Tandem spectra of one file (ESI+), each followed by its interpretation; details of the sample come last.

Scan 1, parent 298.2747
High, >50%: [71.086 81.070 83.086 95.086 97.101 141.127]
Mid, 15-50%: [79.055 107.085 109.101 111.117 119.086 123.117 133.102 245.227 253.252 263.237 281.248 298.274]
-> The ion is C18H36NO2+. Class: Fatty Acyls. It comes off at 5.9 min.
Annotated peaks: m/z 298.274 C18H36NO2+ precursor; m/z 281.248 C18H33O2+ (NH3 lost); m/z 263.237 C18H31O+ (H2O + NH3 lost); m/z 253.252 C17H33O+ (CH3NO lost); m/z 245.227 C18H29+ (2 H2O + NH3 lost); m/z 141.127 C9H17O+; m/z 133.102 C10H13+; m/z 123.117 C9H15+; m/z 119.086 C9H11+; m/z 111.117 C8H15+; m/z 109.101 C8H13+; m/z 107.085 C8H11+; m/z 97.101 C7H13+; m/z 95.086 C7H11+; m/z 83.086 C6H11+; m/z 81.070 C6H9+; m/z 79.055 C6H7+; m/z 71.086 C5H11+

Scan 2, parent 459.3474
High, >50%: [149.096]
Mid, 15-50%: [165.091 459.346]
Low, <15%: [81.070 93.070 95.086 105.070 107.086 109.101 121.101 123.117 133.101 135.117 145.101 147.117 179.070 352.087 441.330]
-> The ion is C29H47O4+. Another ion of the same compound would help confirm this. It comes off at 5.9 min.
Annotated peaks: m/z 459.346 C29H47O4+ precursor; m/z 165.091 C10H13O2+; m/z 149.096 C10H13O+; m/z 121.101 C9H13+; m/z 109.101 C8H13+; m/z 95.086 C7H11+; m/z 93.070 C7H9+; m/z 81.070 C6H9+

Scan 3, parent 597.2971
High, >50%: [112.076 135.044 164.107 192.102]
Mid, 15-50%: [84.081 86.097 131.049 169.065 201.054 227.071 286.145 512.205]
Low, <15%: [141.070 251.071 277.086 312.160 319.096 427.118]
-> Ion C36H41N2O6+, likely [M+H]+ of C36H40N2O6; structure open. Class: Benzodioxoles. It comes off at 6.0 min.
Annotated peaks: m/z 427.118 C26H19O6+; m/z 319.096 C20H15O4+; m/z 312.160 C19H22NO3+; m/z 277.086 C18H13O3+; m/z 251.071 C16H11O3+; m/z 227.071 C14H11O3+; m/z 201.054 C12H9O3+; m/z 192.102 C11H14NO2+; m/z 169.065 C12H9O+; m/z 164.107 C10H14NO+; m/z 141.070 C11H9+; m/z 135.044 C8H7O2+; m/z 131.049 C9H7O+; m/z 112.076 C6H10NO+; m/z 86.097 C5H12N+; m/z 84.081 C5H10N+

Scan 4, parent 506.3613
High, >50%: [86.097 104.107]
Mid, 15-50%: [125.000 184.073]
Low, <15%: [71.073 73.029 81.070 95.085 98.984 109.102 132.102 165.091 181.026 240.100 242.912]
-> LPC O-18:2, C26H52NO6P, [M+H]+ (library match). Class: ether lysophosphatidylcholine. It comes off at 6.0 min.
Annotated peaks: m/z 240.100 C8H19NO5P+; m/z 184.073 C5H15NO4P+; m/z 181.026 C5H10O5P+; m/z 125.000 C2H6O4P+; m/z 104.107 C5H14NO+; m/z 98.984 H4O4P+; m/z 95.085 C7H11+; m/z 86.097 C5H12N+

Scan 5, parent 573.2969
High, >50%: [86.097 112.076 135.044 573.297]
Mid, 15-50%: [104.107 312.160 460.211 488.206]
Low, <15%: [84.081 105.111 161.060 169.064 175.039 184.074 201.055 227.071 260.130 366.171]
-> Ion C34H41N2O6+, likely [M+H]+ of C34H40N2O6; structure open. Class: Benzodioxoles. It comes off at 6.0 min.
Annotated peaks: m/z 573.297 C34H41N2O6+ precursor; m/z 488.206 C29H30NO6+ (C5H11N lost); m/z 460.211 C28H30NO5+; m/z 366.171 C22H24NO4+; m/z 312.160 C19H22NO3+; m/z 227.071 C14H11O3+; m/z 201.055 C12H9O3+; m/z 175.039 C10H7O3+; m/z 169.064 C12H9O+; m/z 161.060 C10H9O2+; m/z 135.044 C8H7O2+; m/z 112.076 C6H10NO+; m/z 104.107 C5H14NO+; m/z 86.097 C5H12N+; m/z 84.081 C5H10N+
Chance of each structure for C34H40N2O6 [M+H]+: O=C(C1C=CC(c2ccc3c(c2)OCO3)C(C(=O)N2CCCCC2)C1CCc1ccc2c(c1)OCO2)N1CCCCC1, p=0.30; O=C(C=CC1C(CCc2ccc3c(c2)OCO3)C(C(=O)N2CCCCC2)C1c1ccc2c(c1)OCO2)N1CCCCC1, p=0.11; none of these, p=0.59

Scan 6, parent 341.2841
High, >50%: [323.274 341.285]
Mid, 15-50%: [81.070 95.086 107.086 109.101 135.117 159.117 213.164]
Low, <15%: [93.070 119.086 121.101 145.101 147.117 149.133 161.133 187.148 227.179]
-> The ion is C24H37O+. Class: Steroids and steroid derivatives. It comes off at 6.1 min.
Annotated peaks: m/z 341.285 C24H37O+ precursor; m/z 323.274 C24H35+ (H2O lost); m/z 227.179 C17H23+; m/z 213.164 C16H21+; m/z 187.148 C14H19+; m/z 161.133 C12H17+; m/z 159.117 C12H15+; m/z 149.133 C11H17+; m/z 147.117 C11H15+; m/z 145.101 C11H13+; m/z 135.117 C10H15+; m/z 121.101 C9H13+; m/z 119.086 C9H11+; m/z 109.101 C8H13+; m/z 107.086 C8H11+; m/z 95.086 C7H11+; m/z 93.070 C7H9+; m/z 81.070 C6H9+
Chance of each structure: CC(CCC=O)C1CCC2C3CCC4CC(O)CCC4(C)C3=CCC12C as [M+H-H2O]+, p=0.04; CC(=O)CCCC1CCC2C3CC=C4CC(O)CCC4(C)C3CCC12C as [M+H-H2O]+, p=0.03; Lithocholic acid, CC(CCC(=O)O)C1CCC2C3CCC4CC(O)CCC4(C)C3CCC12C as [M+H-2H2O]+, p=0.03; none of these, p=0.90

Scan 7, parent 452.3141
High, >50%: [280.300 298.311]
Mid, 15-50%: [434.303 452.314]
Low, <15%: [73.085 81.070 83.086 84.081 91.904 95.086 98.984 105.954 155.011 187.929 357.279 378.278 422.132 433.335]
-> Lipid LPE O-17:1 (C22H46NO6P, [M+H]+); chains and positions are not fixed. It comes off at 6.1 min.
Annotated peaks: m/z 452.314 C22H47NO6P+ precursor; m/z 434.303 C22H45NO5P+ (H2O lost); m/z 378.278 C19H41NO4P+ (C3H6O2 lost); m/z 298.311 C19H40NO+; m/z 280.300 C19H38N+; m/z 155.011 C3H8O5P+; m/z 98.984 H4O4P+; m/z 84.081 C5H10N+

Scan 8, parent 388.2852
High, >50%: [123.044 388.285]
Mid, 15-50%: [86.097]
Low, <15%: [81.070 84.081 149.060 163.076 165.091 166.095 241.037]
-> Ion C24H38NO3+, likely [M+H]+ of C24H37NO3; structure open. It comes off at 6.1 min.
Annotated peaks: m/z 388.285 C24H38NO3+ precursor; m/z 165.091 C10H13O2+; m/z 163.076 C10H11O2+; m/z 149.060 C9H9O2+; m/z 123.044 C7H7O2+; m/z 86.097 C5H12N+; m/z 84.081 C5H10N+; m/z 81.070 C6H9+
Chance of each structure for C24H37NO3 [M+H]+: O=C(C=CCCCCCCCCCCc1ccc(O)c(O)c1)N1CCCCC1 (in silico), p=0.14; none of these, p=0.86

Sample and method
Listed for the study as a whole: Homo sapiens, Solanum lycopersicum
Acquired on: Q Exactive
Preparation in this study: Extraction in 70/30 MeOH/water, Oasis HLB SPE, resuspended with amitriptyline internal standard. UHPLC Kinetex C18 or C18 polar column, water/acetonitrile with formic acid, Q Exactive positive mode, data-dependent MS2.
Study design: Benchmark dataset of mixtures of four extracts (human serum reference material, two human fecal samples, tomato seedling) combined at defined ratios. Runs were acquired on a Q Exactive under three chromatographic conditions to test ordination methods on gradients of sample proportions.
This injection: method: C18-RTshift chromatography, positive mode, Q Exactive; extract: 70/30 methanol/water, SPE; group: mixture percent fecal 1_fecal 2_tomato_serum: 0_25_0_75; material: mixture of extracts
Dataset: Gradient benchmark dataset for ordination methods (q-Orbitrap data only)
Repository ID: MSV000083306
